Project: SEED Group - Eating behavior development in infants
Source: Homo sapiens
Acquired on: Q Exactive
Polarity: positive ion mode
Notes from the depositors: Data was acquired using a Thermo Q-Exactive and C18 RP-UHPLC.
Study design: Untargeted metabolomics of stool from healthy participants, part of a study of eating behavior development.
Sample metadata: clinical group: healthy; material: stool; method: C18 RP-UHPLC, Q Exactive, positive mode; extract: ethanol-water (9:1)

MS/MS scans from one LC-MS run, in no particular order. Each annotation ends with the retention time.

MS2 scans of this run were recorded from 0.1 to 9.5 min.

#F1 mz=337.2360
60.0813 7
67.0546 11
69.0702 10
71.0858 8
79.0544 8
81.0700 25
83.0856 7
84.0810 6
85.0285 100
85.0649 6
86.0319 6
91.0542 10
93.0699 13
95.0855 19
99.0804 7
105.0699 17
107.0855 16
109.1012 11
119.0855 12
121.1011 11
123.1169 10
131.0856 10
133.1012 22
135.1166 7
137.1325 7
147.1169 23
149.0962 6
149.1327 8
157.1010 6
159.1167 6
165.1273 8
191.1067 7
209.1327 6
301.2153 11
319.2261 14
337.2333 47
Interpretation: Ion formula C20H33O4+; adduct and structure open. It comes off at 4.50 min.
Peaks:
- 337.2333 = C20H33O4+ (precursor)
- 319.2261 = C20H31O3+ (H2O lost)
- 301.2153 = C20H29O2+ (2 H2O lost)
- 191.1067 = C12H15O2+ (C8H18O2 lost)
- 165.1273 = C11H17O+ (C9H16O3 lost)
- 159.1167 = C12H15+ (C8H18O4 lost)
- 157.1010 = C12H13+ (C8H20O4 lost)
- 149.1327 = C11H17+ (C9H16O4 lost)
- 149.0962 = C10H13O+ (C10H20O3 lost)
- 147.1169 = C11H15+ (C9H18O4 lost)
- 137.1325 = C10H17+
- 135.1166 = C10H15+
- 133.1012 = C10H13+
- 131.0856 = C10H11+
- 123.1169 = C9H15+
- 121.1011 = C9H13+
- 119.0855 = C9H11+
- 109.1012 = C8H13+
- 107.0855 = C8H11+
- 105.0699 = C8H9+
- 99.0804 = C6H11O+
- 95.0855 = C7H11+
- 93.0699 = C7H9+
- 91.0542 = C7H7+
- 85.0649 = C5H9O+
- 85.0285 = C4H5O2+
- 83.0856 = C6H11+
- 81.0700 = C6H9+
- 79.0544 = C6H7+
- 71.0858 = C5H11+
- 69.0702 = C5H9+
- 67.0546 = C5H7+
Ranked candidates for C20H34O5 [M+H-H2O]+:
- alprostadil, CCCCCC(O)C=CC1C(O)CC(=O)C1CCCCCCC(=O)O 22%
- 6-beta-Prostaglandin I1, CCCCCC(O)C=CC1C(O)CC2OC(CCCCC(=O)O)CC21 4%
- something else 74%

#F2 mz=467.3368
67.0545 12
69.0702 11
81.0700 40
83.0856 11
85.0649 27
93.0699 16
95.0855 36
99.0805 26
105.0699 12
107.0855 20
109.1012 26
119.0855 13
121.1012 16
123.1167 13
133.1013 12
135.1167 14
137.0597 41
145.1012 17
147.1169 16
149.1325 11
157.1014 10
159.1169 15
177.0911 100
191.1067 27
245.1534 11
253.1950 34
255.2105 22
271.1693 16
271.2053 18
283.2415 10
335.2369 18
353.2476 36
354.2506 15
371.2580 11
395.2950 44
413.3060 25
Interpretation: Ion formula C27H47O6+; adduct and structure open. Another ion of the same compound would help confirm this. It comes off at 4.58 min.
Peaks:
- 413.3060 = C27H41O3+ (3 H2O lost)
- 395.2950 = C27H39O2+ (H8O4 lost)
- 371.2580 = C24H35O3+ (C3H12O3 lost)
- 353.2476 = C24H33O2+ (C3H14O4 lost)
- 335.2369 = C24H31O+ (C3H16O5 lost)
- 255.2105 = C19H27+
- 253.1950 = C19H25+
- 245.1534 = C16H21O2+
- 191.1067 = C12H15O2+
- 177.0911 = C11H13O2+
- 159.1169 = C12H15+
- 157.1014 = C12H13+
- 149.1325 = C11H17+
- 147.1169 = C11H15+
- 145.1012 = C11H13+
- 137.0597 = C8H9O2+
- 135.1167 = C10H15+
- 133.1013 = C10H13+
- 123.1167 = C9H15+
- 121.1012 = C9H13+
- 119.0855 = C9H11+
- 109.1012 = C8H13+
- 107.0855 = C8H11+
- 105.0699 = C8H9+
- 99.0805 = C6H11O+
- 95.0855 = C7H11+
- 93.0699 = C7H9+
- 85.0649 = C5H9O+
- 83.0856 = C6H11+
- 81.0700 = C6H9+
- 69.0702 = C5H9+
- 67.0545 = C5H7+

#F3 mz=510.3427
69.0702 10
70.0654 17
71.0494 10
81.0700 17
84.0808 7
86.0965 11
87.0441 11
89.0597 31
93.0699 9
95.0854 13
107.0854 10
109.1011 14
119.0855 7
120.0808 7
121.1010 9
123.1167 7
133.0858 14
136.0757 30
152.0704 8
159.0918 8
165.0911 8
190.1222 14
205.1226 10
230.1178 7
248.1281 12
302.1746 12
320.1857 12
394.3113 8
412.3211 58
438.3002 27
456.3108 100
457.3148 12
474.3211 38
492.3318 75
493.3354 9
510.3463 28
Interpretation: Ion formula C28H48NO7+; adduct and structure open. It comes off at 3.87 min.
Peaks:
- 510.3463 = C28H48NO7+ (precursor)
- 492.3318 = C28H46NO6+ (H2O lost)
- 474.3211 = C28H44NO5+ (2 H2O lost)
- 456.3108 = C28H42NO4+ (3 H2O lost)
- 438.3002 = C28H40NO3+ (H8O4 lost)
- 412.3211 = C27H42NO2+ (CH6O5 lost)
- 394.3113 = C27H40NO+ (CH8O6 lost)
- 320.1857 = C18H26NO4+ (C10H22O3 lost)
- 248.1281 = C14H18NO3+
- 230.1178 = C14H16NO2+
- 205.1226 = C13H17O2+
- 190.1222 = C12H16NO+
- 165.0911 = C10H13O2+
- 152.0704 = C8H10NO2+
- 136.0757 = C8H10NO+
- 123.1167 = C9H15+
- 121.1010 = C9H13+
- 120.0808 = C8H10N+
- 119.0855 = C9H11+
- 109.1011 = C8H13+
- 107.0854 = C8H11+
- 95.0854 = C7H11+
- 93.0699 = C7H9+
- 87.0441 = C4H7O2+
- 86.0965 = C5H12N+
- 84.0808 = C5H10N+
- 81.0700 = C6H9+
- 71.0494 = C4H7O+
- 70.0654 = C4H8N+
- 69.0702 = C5H9+

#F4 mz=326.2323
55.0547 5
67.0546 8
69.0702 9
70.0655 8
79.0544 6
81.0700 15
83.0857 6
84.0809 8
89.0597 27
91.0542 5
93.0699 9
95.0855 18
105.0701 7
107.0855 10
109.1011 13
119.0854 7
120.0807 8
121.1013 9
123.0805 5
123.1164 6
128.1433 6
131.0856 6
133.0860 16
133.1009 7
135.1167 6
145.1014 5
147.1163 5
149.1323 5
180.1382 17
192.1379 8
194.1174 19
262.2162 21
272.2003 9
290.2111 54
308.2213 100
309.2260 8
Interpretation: C18H32NO4+; most likely C18H31NO4 as [M+H]+. No structure assigned. It comes off at 4.58 min.
Peaks:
- 308.2213 = C18H30NO3+ (H2O lost)
- 290.2111 = C18H28NO2+ (2 H2O lost)
- 272.2003 = C18H26NO+ (3 H2O lost)
- 262.2162 = C17H28NO+ (CH2O2 + H2O lost)
- 194.1174 = C11H16NO2+ (C7H16O2 lost)
- 192.1379 = C12H18NO+ (C6H14O3 lost)
- 180.1382 = C11H18NO+ (C7H14O3 lost)
- 149.1323 = C11H17+ (C7H15NO4 lost)
- 147.1163 = C11H15+ (C7H17NO4 lost)
- 145.1014 = C11H13+ (C7H19NO4 lost)
- 135.1167 = C10H15+ (C8H17NO4 lost)
- 133.1009 = C10H13+ (C8H19NO4 lost)
- 131.0856 = C10H11+ (C8H21NO4 lost)
- 128.1433 = C8H18N+ (C10H14O4 lost)
- 123.1164 = C9H15+
- 123.0805 = C8H11O+
- 121.1013 = C9H13+
- 120.0807 = C8H10N+
- 119.0854 = C9H11+
- 109.1011 = C8H13+
- 107.0855 = C8H11+
- 105.0701 = C8H9+
- 95.0855 = C7H11+
- 93.0699 = C7H9+
- 91.0542 = C7H7+
- 84.0809 = C5H10N+
- 83.0857 = C6H11+
- 81.0700 = C6H9+
- 79.0544 = C6H7+
- 70.0655 = C4H8N+
- 69.0702 = C5H9+
- 67.0546 = C5H7+
- 55.0547 = C4H7+

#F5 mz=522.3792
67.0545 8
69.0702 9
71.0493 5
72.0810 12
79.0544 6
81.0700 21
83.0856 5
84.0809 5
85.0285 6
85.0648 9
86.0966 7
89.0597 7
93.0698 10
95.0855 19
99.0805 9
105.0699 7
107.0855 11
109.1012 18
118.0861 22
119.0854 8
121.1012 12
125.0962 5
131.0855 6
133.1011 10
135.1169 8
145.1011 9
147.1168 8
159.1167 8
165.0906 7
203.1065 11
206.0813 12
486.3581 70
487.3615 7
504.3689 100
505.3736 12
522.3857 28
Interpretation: C30H52NO6+; most likely C30H51NO6 as [M+H]+. No structure assigned. It comes off at 4.74 min.
Peaks:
- 504.3689 = C30H50NO5+ (H2O lost)
- 486.3581 = C30H48NO4+ (2 H2O lost)
- 206.0813 = C11H12NO3+
- 203.1065 = C13H15O2+
- 165.0906 = C10H13O2+
- 159.1167 = C12H15+
- 147.1168 = C11H15+
- 145.1011 = C11H13+
- 135.1169 = C10H15+
- 133.1011 = C10H13+
- 131.0855 = C10H11+
- 125.0962 = C8H13O+
- 121.1012 = C9H13+
- 119.0854 = C9H11+
- 118.0861 = C5H12NO2+
- 109.1012 = C8H13+
- 107.0855 = C8H11+
- 105.0699 = C8H9+
- 99.0805 = C6H11O+
- 95.0855 = C7H11+
- 93.0698 = C7H9+
- 86.0966 = C5H12N+
- 85.0648 = C5H9O+
- 85.0285 = C4H5O2+
- 84.0809 = C5H10N+
- 83.0856 = C6H11+
- 81.0700 = C6H9+
- 79.0544 = C6H7+
- 72.0810 = C4H10N+
- 71.0493 = C4H7O+
- 69.0702 = C5H9+
- 67.0545 = C5H7+

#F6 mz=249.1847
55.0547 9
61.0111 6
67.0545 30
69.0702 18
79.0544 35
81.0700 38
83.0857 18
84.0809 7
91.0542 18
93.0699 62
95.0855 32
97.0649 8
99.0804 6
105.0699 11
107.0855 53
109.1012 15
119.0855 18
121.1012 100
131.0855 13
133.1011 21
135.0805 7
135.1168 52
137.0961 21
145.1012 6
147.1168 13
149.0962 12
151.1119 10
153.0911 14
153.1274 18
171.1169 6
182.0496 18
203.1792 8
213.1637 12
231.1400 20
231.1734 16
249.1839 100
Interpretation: Ion formula C16H25O2+; adduct and structure open. It comes off at 4.44 min.
Peaks:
- 249.1839 = C16H25O2+ (precursor)
- 231.1734 = C16H23O+ (H2O lost)
- 213.1637 = C16H21+ (2 H2O lost)
- 203.1792 = C15H23+ (CH2O2 lost)
- 171.1169 = C13H15+ (C3H10O2 lost)
- 153.1274 = C10H17O+ (C6H8O lost)
- 153.0911 = C9H13O2+ (C7H12 lost)
- 151.1119 = C10H15O+ (C6H10O lost)
- 149.0962 = C10H13O+ (C6H12O lost)
- 147.1168 = C11H15+ (C5H10O2 lost)
- 145.1012 = C11H13+ (C5H12O2 lost)
- 137.0961 = C9H13O+ (C7H12O lost)
- 135.1168 = C10H15+ (C6H10O2 lost)
- 135.0805 = C9H11O+ (C7H14O lost)
- 133.1011 = C10H13+ (C6H12O2 lost)
- 131.0855 = C10H11+ (C6H14O2 lost)
- 121.1012 = C9H13+ (C7H12O2 lost)
- 119.0855 = C9H11+ (C7H14O2 lost)
- 109.1012 = C8H13+ (C8H12O2 lost)
- 107.0855 = C8H11+ (C8H14O2 lost)
- 105.0699 = C8H9+ (C8H16O2 lost)
- 99.0804 = C6H11O+ (C10H14O lost)
- 97.0649 = C6H9O+ (C10H16O lost)
- 95.0855 = C7H11+ (C9H14O2 lost)
- 93.0699 = C7H9+ (C9H16O2 lost)
- 91.0542 = C7H7+ (C9H18O2 lost)
- 83.0857 = C6H11+ (C10H14O2 lost)
- 81.0700 = C6H9+ (C10H16O2 lost)
- 79.0544 = C6H7+ (C10H18O2 lost)
- 69.0702 = C5H9+ (C11H16O2 lost)
- 67.0545 = C5H7+ (C11H18O2 lost)
- 55.0547 = C4H7+ (C12H18O2 lost)

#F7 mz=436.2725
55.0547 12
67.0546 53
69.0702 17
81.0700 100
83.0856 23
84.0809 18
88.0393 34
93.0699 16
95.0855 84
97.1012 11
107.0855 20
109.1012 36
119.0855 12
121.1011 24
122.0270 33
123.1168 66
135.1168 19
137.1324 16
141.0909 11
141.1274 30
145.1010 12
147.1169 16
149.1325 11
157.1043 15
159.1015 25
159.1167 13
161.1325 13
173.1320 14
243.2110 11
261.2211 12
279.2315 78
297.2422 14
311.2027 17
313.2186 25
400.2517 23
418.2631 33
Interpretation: C21H42NO6S+; most likely C21H41NO6S as [M+H]+. No structure assigned. Likely class: Fatty Acyls. It comes off at 4.23 min.
Peaks:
- 418.2631 = C21H40NO5S+ (H2O lost)
- 400.2517 = C21H38NO4S+ (2 H2O lost)
- 313.2186 = C18H33O2S+ (C3H9NO4 lost)
- 311.2027 = C18H31O2S+ (C3H11NO4 lost)
- 297.2422 = C18H33O3+ (C3H9NO3S lost)
- 279.2315 = C18H31O2+ (C3H11NO4S lost)
- 261.2211 = C18H29O+ (C3H13NO5S lost)
- 243.2110 = C18H27+ (C3H15NO6S lost)
- 173.1320 = C13H17+
- 161.1325 = C12H17+
- 159.1167 = C12H15+
- 159.1015 = C8H15O3+
- 157.1043 = C9H17S+
- 149.1325 = C11H17+
- 147.1169 = C11H15+
- 145.1010 = C11H13+
- 141.1274 = C9H17O+
- 141.0909 = C8H13O2+
- 137.1324 = C10H17+
- 135.1168 = C10H15+
- 123.1168 = C9H15+
- 122.0270 = C3H8NO2S+
- 121.1011 = C9H13+
- 119.0855 = C9H11+
- 109.1012 = C8H13+
- 107.0855 = C8H11+
- 97.1012 = C7H13+
- 95.0855 = C7H11+
- 93.0699 = C7H9+
- 88.0393 = C3H6NO2+
- 84.0809 = C5H10N+
- 83.0856 = C6H11+
- 81.0700 = C6H9+
- 69.0702 = C5H9+
- 67.0546 = C5H7+
- 55.0547 = C4H7+

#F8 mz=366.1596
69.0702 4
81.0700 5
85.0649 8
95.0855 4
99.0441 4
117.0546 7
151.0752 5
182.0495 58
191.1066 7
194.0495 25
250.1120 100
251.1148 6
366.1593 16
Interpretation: C16H24N5O3S+; most likely C16H23N5O3S as [M+H]+. No structure assigned. Likely class: Purine nucleosides. It comes off at 4.44 min.
Peaks:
- 366.1593 = C16H24N5O3S+ (precursor)
- 250.1120 = C11H16N5S+ (C5H8O3 lost)
- 194.0495 = C7H8N5S+ (C9H16O3 lost)
- 191.1066 = C12H15O2+ (C4H9N5OS lost)
- 182.0495 = C6H8N5S+ (C10H16O3 lost)
- 151.0752 = C9H11O2+
- 117.0546 = C5H9O3+
- 99.0441 = C5H7O2+
- 95.0855 = C7H11+
- 85.0649 = C5H9O+
- 81.0700 = C6H9+
- 69.0702 = C5H9+
Ranked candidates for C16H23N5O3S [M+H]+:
- CSc1nc(NCC=C(C)C)c2ncn(C3CC(O)C(CO)O3)c2n1 (in silico) 19%
- something else 81%

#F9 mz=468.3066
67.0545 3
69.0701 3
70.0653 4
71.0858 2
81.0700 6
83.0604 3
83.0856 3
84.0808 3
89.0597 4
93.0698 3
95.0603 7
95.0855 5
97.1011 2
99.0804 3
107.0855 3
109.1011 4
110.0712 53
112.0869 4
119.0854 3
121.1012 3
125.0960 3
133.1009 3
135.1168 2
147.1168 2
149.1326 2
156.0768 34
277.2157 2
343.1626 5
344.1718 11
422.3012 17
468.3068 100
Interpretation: C24H42N3O6+; most likely C24H41N3O6 as [M+H]+. No structure assigned. It comes off at 4.09 min.
Peaks:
- 468.3068 = C24H42N3O6+ (precursor)
- 422.3012 = C23H40N3O4+ (CH2O2 lost)
- 277.2157 = C18H29O2+ (C6H13N3O4 lost)
- 156.0768 = C6H10N3O2+
- 149.1326 = C11H17+
- 147.1168 = C11H15+
- 135.1168 = C10H15+
- 133.1009 = C10H13+
- 125.0960 = C8H13O+
- 121.1012 = C9H13+
- 119.0854 = C9H11+
- 112.0869 = C5H10N3+
- 110.0712 = C5H8N3+
- 109.1011 = C8H13+
- 107.0855 = C8H11+
- 99.0804 = C6H11O+
- 97.1011 = C7H13+
- 95.0855 = C7H11+
- 95.0603 = C5H7N2+
- 93.0698 = C7H9+
- 84.0808 = C5H10N+
- 83.0856 = C6H11+
- 83.0604 = C4H7N2+
- 81.0700 = C6H9+
- 71.0858 = C5H11+
- 70.0653 = C4H8N+
- 69.0701 = C5H9+
- 67.0545 = C5H7+

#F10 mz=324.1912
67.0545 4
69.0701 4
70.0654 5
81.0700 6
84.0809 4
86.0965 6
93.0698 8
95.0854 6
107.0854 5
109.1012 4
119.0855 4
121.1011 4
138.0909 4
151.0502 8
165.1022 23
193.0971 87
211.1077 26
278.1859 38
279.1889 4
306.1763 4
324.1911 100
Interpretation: C16H26N3O4+; most likely C16H25N3O4 as [M+H]+. No structure assigned. Likely class: Carboxylic acids and derivatives. It comes off at 4.63 min.
Peaks:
- 324.1911 = C16H26N3O4+ (precursor)
- 278.1859 = C15H24N3O2+ (CH2O2 lost)
- 211.1077 = C10H15N2O3+ (C6H11NO lost)
- 193.0971 = C10H13N2O2+ (C6H13NO2 lost)
- 165.1022 = C9H13N2O+ (C7H13NO3 lost)
- 151.0502 = C7H7N2O2+ (C9H19NO2 lost)
- 138.0909 = C8H12NO+ (C8H14N2O3 lost)
- 121.1011 = C9H13+
- 119.0855 = C9H11+
- 109.1012 = C8H13+
- 107.0854 = C8H11+
- 95.0854 = C7H11+
- 93.0698 = C7H9+
- 86.0965 = C5H12N+
- 84.0809 = C5H10N+
- 81.0700 = C6H9+
- 70.0654 = C4H8N+
- 69.0701 = C5H9+
- 67.0545 = C5H7+

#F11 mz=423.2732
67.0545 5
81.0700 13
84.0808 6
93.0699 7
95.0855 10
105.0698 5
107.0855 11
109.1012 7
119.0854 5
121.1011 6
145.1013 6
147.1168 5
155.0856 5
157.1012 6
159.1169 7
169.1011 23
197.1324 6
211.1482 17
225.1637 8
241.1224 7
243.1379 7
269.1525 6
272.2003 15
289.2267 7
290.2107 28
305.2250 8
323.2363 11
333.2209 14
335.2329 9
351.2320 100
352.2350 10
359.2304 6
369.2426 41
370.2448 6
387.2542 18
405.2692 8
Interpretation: C24H39O6+; most likely C24H38O6 as [M+H]+. No structure assigned. Likely class: Steroids and steroid derivatives. It comes off at 4.28 min.
Peaks:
- 387.2542 = C24H35O4+ (2 H2O lost)
- 369.2426 = C24H33O3+ (3 H2O lost)
- 351.2320 = C24H31O2+ (H8O4 lost)
- 333.2209 = C24H29O+ (H10O5 lost)
- 323.2363 = C23H31O+ (CH8O5 lost)
- 305.2250 = C23H29+ (CH10O6 lost)
- 225.1637 = C17H21+ (C7H18O6 lost)
- 211.1482 = C16H19+
- 197.1324 = C15H17+
- 169.1011 = C13H13+
- 159.1169 = C12H15+
- 157.1012 = C12H13+
- 155.0856 = C12H11+
- 147.1168 = C11H15+
- 145.1013 = C11H13+
- 121.1011 = C9H13+
- 119.0854 = C9H11+
- 109.1012 = C8H13+
- 107.0855 = C8H11+
- 105.0698 = C8H9+
- 95.0855 = C7H11+
- 93.0699 = C7H9+
- 81.0700 = C6H9+
- 67.0545 = C5H7+
Ranked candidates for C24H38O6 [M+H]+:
- CC(CCC(=O)O)C1CCC2C3C(O)CC4CC(O)CCC4(C)C3C(=O)C(O)C12C 15%
- CC(CCC(=O)O)C1CCC2C3C(=O)C(O)C4CC(O)CCC4(C)C3CC(O)C12C 6%
- something else 79%

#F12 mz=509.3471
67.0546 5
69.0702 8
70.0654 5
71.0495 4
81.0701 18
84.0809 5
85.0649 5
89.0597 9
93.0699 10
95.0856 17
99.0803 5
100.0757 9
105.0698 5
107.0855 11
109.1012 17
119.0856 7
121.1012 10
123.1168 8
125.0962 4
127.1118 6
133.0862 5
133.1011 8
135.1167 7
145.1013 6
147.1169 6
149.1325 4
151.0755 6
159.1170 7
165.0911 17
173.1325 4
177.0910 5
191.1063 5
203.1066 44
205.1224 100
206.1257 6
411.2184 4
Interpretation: C29H49O7+; most likely C29H48O7 as [M+H]+. No structure assigned. Likely class: Prenol lipids. It comes off at 4.33 min.
Peaks:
- 205.1224 = C13H17O2+
- 203.1066 = C13H15O2+
- 191.1063 = C12H15O2+
- 177.0910 = C11H13O2+
- 173.1325 = C13H17+
- 165.0911 = C10H13O2+
- 159.1170 = C12H15+
- 151.0755 = C9H11O2+
- 149.1325 = C11H17+
- 147.1169 = C11H15+
- 145.1013 = C11H13+
- 135.1167 = C10H15+
- 133.1011 = C10H13+
- 127.1118 = C8H15O+
- 125.0962 = C8H13O+
- 123.1168 = C9H15+
- 121.1012 = C9H13+
- 119.0856 = C9H11+
- 109.1012 = C8H13+
- 107.0855 = C8H11+
- 105.0698 = C8H9+
- 99.0803 = C6H11O+
- 95.0856 = C7H11+
- 93.0699 = C7H9+
- 85.0649 = C5H9O+
- 81.0701 = C6H9+
- 71.0495 = C4H7O+
- 69.0702 = C5H9+
- 67.0546 = C5H7+

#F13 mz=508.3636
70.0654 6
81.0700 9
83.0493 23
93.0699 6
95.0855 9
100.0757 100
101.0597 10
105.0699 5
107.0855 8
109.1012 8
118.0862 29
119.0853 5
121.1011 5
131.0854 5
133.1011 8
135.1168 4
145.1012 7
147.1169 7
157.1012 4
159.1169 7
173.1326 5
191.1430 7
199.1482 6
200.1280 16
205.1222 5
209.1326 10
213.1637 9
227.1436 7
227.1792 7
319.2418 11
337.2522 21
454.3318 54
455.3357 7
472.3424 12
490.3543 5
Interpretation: C29H50NO6+; most likely C29H49NO6 as [M+H]+. No structure assigned. Likely class: Steroids and steroid derivatives. It comes off at 4.67 min.
Peaks:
- 490.3543 = C29H48NO5+ (H2O lost)
- 472.3424 = C29H46NO4+ (2 H2O lost)
- 454.3318 = C29H44NO3+ (3 H2O lost)
- 227.1792 = C17H23+
- 227.1436 = C16H19O+
- 213.1637 = C16H21+
- 209.1326 = C16H17+
- 205.1222 = C13H17O2+
- 200.1280 = C10H18NO3+
- 199.1482 = C15H19+
- 191.1430 = C13H19O+
- 173.1326 = C13H17+
- 159.1169 = C12H15+
- 157.1012 = C12H13+
- 147.1169 = C11H15+
- 145.1012 = C11H13+
- 135.1168 = C10H15+
- 133.1011 = C10H13+
- 131.0854 = C10H11+
- 121.1011 = C9H13+
- 119.0853 = C9H11+
- 118.0862 = C5H12NO2+
- 109.1012 = C8H13+
- 107.0855 = C8H11+
- 105.0699 = C8H9+
- 101.0597 = C5H9O2+
- 100.0757 = C5H10NO+
- 95.0855 = C7H11+
- 93.0699 = C7H9+
- 83.0493 = C5H7O+
- 81.0700 = C6H9+
- 70.0654 = C4H8N+

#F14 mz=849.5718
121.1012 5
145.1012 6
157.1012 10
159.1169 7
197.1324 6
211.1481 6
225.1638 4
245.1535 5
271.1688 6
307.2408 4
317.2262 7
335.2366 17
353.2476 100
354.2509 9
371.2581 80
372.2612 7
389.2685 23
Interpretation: Ion formula C48H81O12+; adduct and structure open. Likely class: Steroids and steroid derivatives. It comes off at 3.96 min.
Peaks:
- 389.2685 = C24H37O4+
- 371.2581 = C24H35O3+
- 353.2476 = C24H33O2+
- 335.2366 = C24H31O+
- 317.2262 = C24H29+
- 307.2408 = C23H31+
- 271.1688 = C18H23O2+
- 245.1535 = C16H21O2+
- 225.1638 = C17H21+
- 211.1481 = C16H19+
- 197.1324 = C15H17+
- 159.1169 = C12H15+
- 157.1012 = C12H13+
- 145.1012 = C11H13+
- 121.1012 = C9H13+
Ranked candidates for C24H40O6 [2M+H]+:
- CC(CCC(=O)O)C1CCC2C3C(O)C(O)C4CC(O)CCC4(C)C3CC(O)C12C 30%
- 1beta-Hydroxycholic acid, CC(CCC(=O)O)C1CCC2C3C(O)CC4CC(O)CC(O)C4(C)C3CC(O)C12C 7%
- 2b-Hydroxycholate, CC(CCC(=O)O)C1CCC2C3C(O)CC4CC(O)C(O)CC4(C)C3CC(O)C12C 6%
- CC(CCC(=O)O)C1CCC2C3C(O)CC4(O)CC(O)CCC4(C)C3CC(O)C12C 4%
- something else 53%

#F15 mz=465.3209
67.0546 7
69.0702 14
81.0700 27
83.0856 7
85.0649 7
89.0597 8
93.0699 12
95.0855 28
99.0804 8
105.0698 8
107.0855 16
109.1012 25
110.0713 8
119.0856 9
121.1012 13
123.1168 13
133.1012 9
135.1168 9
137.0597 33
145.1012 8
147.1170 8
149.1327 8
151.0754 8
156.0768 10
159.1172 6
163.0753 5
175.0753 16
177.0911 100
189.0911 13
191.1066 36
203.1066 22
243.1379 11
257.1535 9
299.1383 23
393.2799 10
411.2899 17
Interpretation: Best ion formula, uncertain: C27H45O6+. It comes off at 4.28 min.
Peaks:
- 411.2899 = C27H39O3+ (3 H2O lost)
- 393.2799 = C27H37O2+ (H8O4 lost)
- 243.1379 = C16H19O2+
- 203.1066 = C13H15O2+
- 191.1066 = C12H15O2+
- 189.0911 = C12H13O2+
- 177.0911 = C11H13O2+
- 175.0753 = C11H11O2+
- 163.0753 = C10H11O2+
- 159.1172 = C12H15+
- 151.0754 = C9H11O2+
- 149.1327 = C11H17+
- 147.1170 = C11H15+
- 145.1012 = C11H13+
- 137.0597 = C8H9O2+
- 135.1168 = C10H15+
- 133.1012 = C10H13+
- 123.1168 = C9H15+
- 121.1012 = C9H13+
- 119.0856 = C9H11+
- 109.1012 = C8H13+
- 107.0855 = C8H11+
- 105.0698 = C8H9+
- 99.0804 = C6H11O+
- 95.0855 = C7H11+
- 93.0699 = C7H9+
- 85.0649 = C5H9O+
- 83.0856 = C6H11+
- 81.0700 = C6H9+
- 69.0702 = C5H9+
- 67.0546 = C5H7+
